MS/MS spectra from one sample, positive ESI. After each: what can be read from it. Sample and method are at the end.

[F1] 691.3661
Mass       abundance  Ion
298.142    100
201.124    66         C9H17N2O3+
229.117    60         C8H15N5O3+•
316.150    51         C13H22N3O6+
235.110    40
576.303    34         C28H42N5O8+ loss of C5H9NO2
183.113    34         C9H15N2O2+
207.114    33
463.222    33         C24H33NO8+•
229.155    32         C11H21N2O3+
445.210    31         C22H29N4O6+
120.080    31         C8H10N+
548.309    30         C27H42N5O7+ loss of C6H9NO3
417.216    25
435.226    19         C21H31N4O6+
299.144    18
303.170    18         C17H23N2O3+
558.286    17         C32H38N4O5+•
530.299    15
116.071    13         C5H10NO2+
233.164    12
549.310    12
330.179    12
331.163    12
464.220    12         C28H32O6+•
230.120    10
425.279    10
446.208    10
Call: C33H51N6O10+; most likely C33H50N6O10 as [M+H]+. No structure assigned. Likely class: Polypeptides. Retention 4.1 min.
Possible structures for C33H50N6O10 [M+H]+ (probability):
0.07 CCC(C)C(NC(=O)C(Cc1ccccc1)NC(=O)C(CO)NC(=O)C(CC(C)C)NC(=O)C(N)CC(=O)O)C(=O)N1CCCC1C(=O)O (in silico)
0.04 CCC(C)C(NC(=O)C(N)CC(=O)O)C(=O)NC(CO)C(=O)NC(Cc1ccccc1)C(=O)NC(C(=O)N1CCCC1C(=O)O)C(C)CC (in silico)
0.89 something else

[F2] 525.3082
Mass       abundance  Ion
120.081    100        C8H10N+
219.150    83         C13H19N2O+
247.144    44         C14H19N2O2+
86.097     40         C5H12N+
279.171    31         C15H23N2O3+
166.087    18         C9H12NO2+
411.221    13         C28H29NO2+•
220.152    11
465.253    10         C28H35NO5+•
171.112    9
284.198    9          C14H26N3O3+
483.270    8
429.227    7
248.147    7
185.166    7          C10H21N2O+
143.120    7
199.179    7
121.086    6
72.081     5          C4H10N+
280.174    5
227.174    5
167.091    4
Call: C29H41N4O5+; most likely C29H40N4O5 as [M+H]+. No structure assigned. Retention 4.3 min.
Possible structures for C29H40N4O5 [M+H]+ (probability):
0.18 CC(C)CC(NC(=O)C(NC(=O)C(N)Cc1ccccc1)C(C)C)C(=O)NC(Cc1ccccc1)C(=O)O (in silico)
0.05 CCC(C)C(NC(=O)C(NC(=O)C(N)Cc1ccccc1)C(C)C)C(=O)NC(Cc1ccccc1)C(=O)O (in silico)
0.77 something else

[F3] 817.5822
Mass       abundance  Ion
355.264    100        C24H35O2+
373.274    83         C24H37O3+
356.267    27
374.278    23
337.253    22         C24H33O+
247.169    5          C16H23O2+
338.257    5
319.242    4          C24H31+
Call: Composition C48H81O10+; not identified further. Likely class: Steroids and steroid derivatives. Retention 4.3 min.
Possible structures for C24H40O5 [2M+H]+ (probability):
0.30 cholic acid, CC(CCC(=O)O)C1CCC2C3C(O)CC4CC(O)CCC4(C)C3CC(O)C12C
0.70 something else

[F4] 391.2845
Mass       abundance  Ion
355.263    100        C24H35O2+ loss of 2 H2O
337.253    54         C24H33O+ loss of 3 H2O
147.117    35         C11H15+
145.102    33         C11H13+
159.117    31         C12H15+
173.133    27         C13H17+
133.101    25         C10H13+
161.133    24         C12H17+
213.164    23         C16H21+ loss of C8H18O4
107.086    23         C8H11+
356.267    22
319.243    19         C24H31+ loss of H8O4
199.149    18         C15H19+ loss of C9H20O4
211.148    18         C16H19+ loss of C8H20O4
207.139    18         C13H19O2+ loss of C11H20O2
105.070    18         C8H9+
261.186    15         C17H25O2+ loss of C7H14O2
119.087    15         C9H11+
157.101    14         C12H13+
225.164    14
171.117    13         C13H15+
187.148    13         C14H19+
247.171    12         C16H23O2+ loss of C8H16O2
175.150    12
121.101    12         C9H13+
185.133    12         C14H17+
131.086    12         C10H11+
373.274    12         C24H37O3+ loss of H2O
Call: [M+H-H2O]+, C24H40O5, CC(CCC(=O)O)C1CCC2C3C(O)CC4CC(O)CCC4(C)C3CC(O)C12C, cholic acid [level 2] The spectrum does not separate it from 3a,4b,7a-trihydroxy-5b-cholanoic acid (CC(CCC(=O)O)C1CCC2C3C(O)CC4C(O)C(O)CCC4(C)C3CCC12C). (Lipids and lipid-like molecules / Steroids and steroid derivatives). Retention 4.4 min.

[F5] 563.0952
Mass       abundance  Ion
293.042    100        C15H10NaO5+
271.060    36         C15H11O5+
345.031    15
294.047    14
363.039    12
309.007    10
272.063    10
327.017    6
346.037    5
Call: Composition C30H20NaO10+; not identified further. Likely class: Isoflavonoids. Retention 4.5 min.

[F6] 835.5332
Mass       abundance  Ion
429.262    100        C24H38NaO5+
430.263    28
427.247    19         C24H36NaO5+
431.271    8
353.253    7          C17H37O7+
590.248    5
407.273    5
153.100    4
Call: Composition C48H76NaO10+; not identified further. Likely class: Steroids and steroid derivatives. Retention 4.5 min.

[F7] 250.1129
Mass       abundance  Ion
182.050    100        C6H8N5S+ loss of C5H8
134.046    44         C5H4N5+ loss of C6H12S
165.023    18         C6H5N4S+ loss of C5H11N
194.052    12
184.048    11
183.053    8
167.028    5
135.051    5
Call: C11H16N5S+; most likely C11H15N5S as [M+H]+. No structure assigned. Likely class: Imidazopyrimidines. Retention 4.6 min.
Possible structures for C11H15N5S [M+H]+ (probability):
0.34 N-(3-methylbut-2-enyl)-2-methylsulfanyl-7H-purin-6-amine, CSc1nc(NCC=C(C)C)c2[nH]cnc2n1
0.66 something else

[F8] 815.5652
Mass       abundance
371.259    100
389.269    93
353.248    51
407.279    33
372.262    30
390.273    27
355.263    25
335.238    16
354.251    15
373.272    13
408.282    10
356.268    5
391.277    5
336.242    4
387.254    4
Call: Unassigned. Retention 4.7 min.

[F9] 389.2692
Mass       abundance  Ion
353.248    100        C24H33O2+ loss of 2 H2O
371.258    46         C24H35O3+ loss of H2O
335.238    45         C24H31O+ loss of 3 H2O
227.143    38         C16H19O+ loss of C8H18O3
159.117    35         C12H15+
355.263    35
147.117    28         C11H15+
229.159    28         C16H21O+ loss of C8H16O3
157.102    27         C12H13+
145.102    27         C11H13+
354.253    25
211.148    24         C16H19+ loss of C8H18O4
107.086    24         C8H11+
199.149    24         C15H19+ loss of C9H18O4
197.133    24         C15H17+ loss of C9H20O4
133.102    23         C10H13+
131.086    21         C10H11+
245.154    21         C16H21O2+ loss of C8H16O2
185.132    20         C14H17+
209.133    20         C16H17+ loss of C8H20O4
119.086    20         C9H11+
135.118    19         C10H15+
171.117    19         C13H15+
223.149    19
213.164    19         C16H21+ loss of C8H16O4
93.070     18         C7H9+
317.227    18         C24H29+ loss of H8O4
183.118    17         C14H15+
Call: Composition C24H37O4+; not identified further. Likely class: Steroids and steroid derivatives. Retention 4.7 min.

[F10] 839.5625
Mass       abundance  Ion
431.278    100        C24H40NaO5+
432.281    25
449.285    11         C33H37O+
429.264    4          C26H37O5+
Call: Composition C48H80NaO10+; not identified further. Likely class: Steroids and steroid derivatives. Retention 4.8 min.

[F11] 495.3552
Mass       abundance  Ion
495.354    100        C26H47N4O5+ (precursor)
477.343    86         C26H45N4O4+ loss of H2O
241.130    86         C10H17N4O3+
170.093    59         C7H12N3O2+
197.140    23         C9H17N4O+
478.345    22
109.076    14         C6H9N2+
224.103    13         C10H14N3O3+
242.135    12
126.103    10         C6H12N3+
180.112    9
433.355    8          C25H45N4O2+ loss of CH2O3
153.067    7          C7H9N2O2+
124.088    5          C6H10N3+
168.113    5          C8H14N3O+
479.351    5
171.095    5
Call: C26H47N4O5+; most likely C26H46N4O5 as [M+H]+. No structure assigned. Retention 4.8 min.
Possible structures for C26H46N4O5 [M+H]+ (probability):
0.06 CCCCCCCCCCCCCC(O)CC(=O)NCCC(=O)NC(Cc1cncn1C)C(=O)O (in silico)
0.04 Cn1cncc1CC(NC(=O)CCNC(=O)CCCCCCCCCCCCCCCO)C(=O)O (in silico)
0.90 something else

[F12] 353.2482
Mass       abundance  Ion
143.086    100        C11H11+
235.149    96         C18H19+ loss of C6H14O2
145.102    88         C11H13+
245.154    82         C16H21O2+ loss of C8H12
271.170    71         C18H23O2+ loss of C6H10
297.186    67         C20H25O2+ loss of C4H8
157.102    66         C12H13+ loss of C12H20O2
253.160    63         C18H21O+ loss of C6H12O
209.132    60         C16H17+ loss of C8H16O2
225.164    60         C17H21+ loss of C7H12O2
353.249    58         C24H33O2+ (precursor)
185.132    57
169.102    56         C13H13+ loss of C11H20O2
227.143    55         C16H19O+ loss of C8H14O
183.117    53         C14H15+ loss of C10H18O2
317.228    50         C24H29+ loss of 2 H2O
171.117    50         C13H15+ loss of C11H18O2
285.185    47         C19H25O2+ loss of C5H8
335.238    45         C24H31O+ loss of H2O
199.149    44         C15H19+ loss of C9H14O2
197.134    41         C15H17+ loss of C9H16O2
196.125    33         C15H16+•
170.109    30         C13H14+•
236.153    29
210.139    28
261.166    22
184.124    21         C14H16+•
211.147    20
Call: Composition C24H33O2+; not identified further. Likely class: Steroids and steroid derivatives. Retention 4.9 min.

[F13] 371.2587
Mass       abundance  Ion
353.248    100        C24H33O2+ loss of H2O
335.238    76         C24H31O+ loss of 2 H2O
197.132    49         C15H17+ loss of C9H18O3
157.102    42         C12H13+
371.259    41         C24H35O3+ (precursor)
159.117    38         C12H15+
211.148    33         C16H19+ loss of C8H16O3
145.101    31         C11H13+
133.102    31         C10H13+
227.144    29         C16H19O+ loss of C8H16O2
199.147    29
225.164    26         C17H21+ loss of C7H14O3
169.102    25         C13H13+
147.117    25         C11H15+
185.133    24         C14H17+ loss of C10H18O3
107.085    23         C8H11+
317.228    23         C24H29+ loss of 3 H2O
354.249    22
119.087    22         C9H11+
243.139    22         C16H19O2+ loss of C8H16O
183.118    22         C14H15+ loss of C10H20O3
336.239    22
171.117    22         C13H15+
309.257    22         C23H33+ loss of CH2O3
229.160    22         C16H21O+ loss of C8H14O2
223.149    21         C17H19+ loss of C7H16O3
143.085    20         C11H11+
105.070    20         C8H9+
Call: Composition C24H35O3+; not identified further. Likely class: Steroids and steroid derivatives. May be an in-source fragment. Retention 5.0 min.

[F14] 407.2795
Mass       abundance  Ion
353.248    100        C24H33O2+ loss of 3 H2O
213.164    64         C16H21+ loss of C8H18O5
307.243    60         C23H31+ loss of CH8O5
243.138    54
199.149    45         C15H19+
197.133    34         C15H17+
335.237    33         C24H31O+ loss of H8O4
354.251    31
227.144    27
147.118    25         C11H15+
371.256    24
145.100    22
107.087    20
225.164    19
308.246    18
209.132    17
157.100    15
231.176    15         C16H23O+ loss of C8H16O4
244.145    15
245.154    15         C16H21O2+ loss of C8H18O3
183.116    15
159.120    14
171.120    14
133.101    14         C10H13+
163.111    13         C11H15O+
95.086     13         C7H11+
325.252    13         C23H33O+ loss of CH6O4
131.085    12
Call: Neutral formula C24H38O5 ([M+H]+); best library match 3-alpha-7-beta-12-keto, SMILES C1(C(C)CCC(=O)O)CCC2C3C(O)CC4CC(O)CCC4(C)C3CC(=O)C12C. (Steroids and steroid derivatives). Retention 5.0 min.

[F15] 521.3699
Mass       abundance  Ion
521.369    100        C28H49N4O5+ (precursor)
503.360    89         C28H47N4O4+ loss of H2O
241.130    69         C10H17N4O3+
170.093    56         C7H12N3O2+
148.004    44
486.265    34
504.367    34         C28H48N4O4+•
504.276    22
397.273    20         C26H37O3+ loss of C2H12N4O2
197.140    19         C9H17N4O+
487.270    13
242.132    11
126.103    11         C6H12N3+
224.105    10
153.066    9          C7H9N2O2+
459.374    9
109.074    7
180.115    7
505.363    7
171.098    6
361.251    6          C21H33N2O3+ loss of C7H16N2O2
447.291    6
519.314    5
488.267    5
465.281    5
445.228    4
339.272    4
Call: C28H49N4O5+; most likely C28H48N4O5 as [M+H]+. No structure assigned. Retention 5.1 min.
Possible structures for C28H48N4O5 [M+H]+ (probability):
0.16 CCCCCCC(O)CC=CCCCCCCCC(=O)NCCC(=O)NC(Cc1cncn1C)C(=O)O (in silico)
0.84 something else

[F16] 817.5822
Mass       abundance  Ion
355.264    100        C24H35O2+
373.274    53         C24H37O3+
356.267    28
374.277    15
337.254    5          C24H33O+
Call: Composition C48H81O10+; not identified further. Likely class: Steroids and steroid derivatives. Retention 5.3 min.
Possible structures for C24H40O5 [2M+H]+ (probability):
0.30 cholic acid, CC(CCC(=O)O)C1CCC2C3C(O)CC4CC(O)CCC4(C)C3CC(O)C12C
0.70 something else

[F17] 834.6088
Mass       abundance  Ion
355.264    100        C24H35O2+
373.274    95         C24H37O3+
426.322    30         C24H44NO5+
431.277    30
356.267    27
374.278    26
391.285    8          C24H39O4+
427.325    8
Call: Composition C48H84NO10+; not identified further. Likely class: Steroids and steroid derivatives. Retention 5.3 min.

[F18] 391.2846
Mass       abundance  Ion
215.180    100        C16H23+ loss of C8H16O4
327.269    71         C23H35O+ loss of CH2O2 + H2O
355.264    44         C24H35O2+ loss of 2 H2O
161.133    42         C12H17+
147.117    39         C11H15+
309.258    37         C23H33+ loss of CH6O4
133.101    37         C10H13+
213.164    36         C16H21+ loss of C8H18O4
201.164    35         C15H21+ loss of C9H18O4
159.118    32         C12H15+
145.102    30         C11H13+
216.182    27
337.254    23         C24H33O+ loss of 3 H2O
107.087    22         C8H11+
119.086    22         C9H11+
199.148    19
121.101    17         C9H13+
187.148    17         C14H19+
149.131    16
328.269    15
171.117    14         C13H15+
131.087    13
356.271    13         C24H36O2+•
211.147    13
261.187    13
373.274    13         C24H37O3+ loss of H2O
173.135    12
255.209    12
Call: Neutral formula C24H38O4 ([M+H]+); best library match 12-Ketolithocholic acid, SMILES CC(CCC(=O)O)C1CCC2C3CCC4CC(O)CCC4(C)C3CC(=O)C12C. Class: Lipids and lipid-like molecules > Steroids and steroid derivatives. Retention 5.4 min.

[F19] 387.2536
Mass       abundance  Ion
369.243    100        C24H33O3+ loss of H2O
311.202    71         C21H27O2+ loss of C3H8O2
215.179    57         C16H23+ loss of C8H12O4
210.141    47         C16H18+•
155.086    44         C12H11+
183.119    38
197.133    37         C15H17+ loss of C9H18O4
173.095    33         C12H13O+
199.148    30         C15H19+ loss of C9H16O4
370.244    28
159.116    26
131.085    26         C10H11+
327.267    26
145.101    25         C11H13+
133.099    23
157.102    22         C12H13+
171.118    22
185.133    21         C14H17+
135.117    21         C10H15+
213.164    21         C16H21+ loss of C8H14O4
169.102    21         C13H13+
195.119    21
211.148    21         C16H19+ loss of C8H16O4
147.116    20         C11H15+
161.097    20         C11H13O+
351.235    20
355.260    20
95.087     19         C7H11+
Call: Composition C24H35O4+; not identified further. Retention 5.4 min.
Possible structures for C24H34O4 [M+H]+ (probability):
0.08 Bufalin, CC12CCC(O)CC1CCC1C2CCC2(C)C(c3ccc(=O)oc3)CCC12O
0.05 1alpha,3beta-Dihydroxychola-5,16,22-trien-24-oic Acid, CC(C=CC(=O)O)C1=CCC2C3CC=C4CC(O)CC(O)C4(C)C3CCC12C
0.05 1,7-Dioxo-5beta-chol-2-en-24-oic acid, CC(CCC(=O)O)C1CCC2C3C(=O)CC4CC=CC(=O)C4(C)C3CCC12C
0.82 something else

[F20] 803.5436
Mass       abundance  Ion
413.268    100
414.275    26         C24H39NaO4+•
415.278    18
411.253    4          C26H35O4+
416.282    4
Call: Composition C48H76NaO8+; not identified further. Likely class: Steroids and steroid derivatives. Retention 5.5 min.

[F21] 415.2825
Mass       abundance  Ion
357.278    100
415.282    63         C24H40NaO4+ (precursor)
135.117    23         C10H15+
358.283    23
147.117    22         C11H15+
161.134    19
261.188    17
201.164    17         C15H21+
175.148    15         C13H19+
149.133    14         C11H17+
107.085    13         C8H11+
163.147    12
133.100    12
215.180    12         C16H23+
247.168    12         C14H24NaO2+ loss of C10H16O2
187.147    10
413.267    9
189.162    8
195.139    8          C12H19O2+
209.154    8          C13H21O2+
109.100    8          C8H13+
105.070    8          C8H9+
119.086    8          C9H11+
181.123    7          C11H17O2+
229.198    7
121.102    7          C9H13+
249.186    7          C16H25O2+ loss of C8H15NaO2
95.086     6          C7H11+
Call: Composition C24H40NaO4+; not identified further. Likely class: Steroids and steroid derivatives. Retention 5.7 min.

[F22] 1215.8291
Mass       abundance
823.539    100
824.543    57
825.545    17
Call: No confident match or formula. Retention 5.7 min.

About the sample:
Source: Acinonyx jubatus
Instrument: maXis
Preparation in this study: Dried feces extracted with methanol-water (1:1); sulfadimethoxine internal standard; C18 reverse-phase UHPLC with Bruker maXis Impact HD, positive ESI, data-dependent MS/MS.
Method: C18 positive ESI maXis
Time: Day 25
Health: unhealthy
Material: feces
Dataset: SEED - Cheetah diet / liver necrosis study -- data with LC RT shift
